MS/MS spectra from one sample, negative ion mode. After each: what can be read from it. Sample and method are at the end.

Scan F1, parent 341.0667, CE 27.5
strong (>30%): 341.0666 [precursor] 311.0198
medium (5-30%): 326.0429 [C17H10O7-•] 325.0353 [C17H9O7- (loss of CH4)] 255.0298 227.0346 [C13H7O4-] 293.0091 297.0404 [C16H9O6- (loss of C2H4O)] 161.0236 [C9H5O3-] 265.0142
Result: Ion C18H13O7-, likely [M-H]- of C18H14O7; structure open.
Structure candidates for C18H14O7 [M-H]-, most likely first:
Apotoxicarol, COc1cc2c(cc1OC)-c1c(oc3cc(O)cc(O)c3c1=O)CO2 (0.22)
COc1cc2oc3c(c(=O)c2c(O)c1OC)OCc1cccc(O)c1-3 (0.06)
other (0.72)

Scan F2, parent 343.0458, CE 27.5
strong (>30%): 311.0197 283.0248 343.0457 [precursor]
medium (5-30%): 267.0298 239.0346 255.0297 183.0444 [C12H7O2-] 211.0396 [C13H7O3-] 227.0345 [C13H7O4-] 312.0229
Result: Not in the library, but it fragments like 1,3,6,8-tetrahydroxy-2-(methoxymethyl)anthracene-9,10-dione (COCc1c(O)cc2c(c1O)C(=O)c1c(O)cc(O)cc1C2=O) offset by +27.9949 = +CO. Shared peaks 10, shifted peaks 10. So [M-H]- of C17H12O8. The scaffold is a hypothesis.

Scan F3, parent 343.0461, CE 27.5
strong (>30%): 311.0199 283.0250 343.0460 [precursor] 267.0299
medium (5-30%): 211.0397 [C13H7O3-] 255.0300 239.0347 183.0444 [C12H7O2-] 227.0348 [C13H7O4-] 312.0232
Result: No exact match. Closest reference: 1,3,6,8-tetrahydroxy-2-(methoxymethyl)anthracene-9,10-dione, COCc1c(O)cc2c(c1O)C(=O)c1c(O)cc(O)cc1C2=O ([M-H]- 315.0510), shifted by +27.9949 (+CO). (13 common, 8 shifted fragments) Formula C17H12O8, [M-H]-. The formula is firmer than the structure.

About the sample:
Source given for the study: Albizia julibrissin
Mass spectrometer: Q Exactive
Data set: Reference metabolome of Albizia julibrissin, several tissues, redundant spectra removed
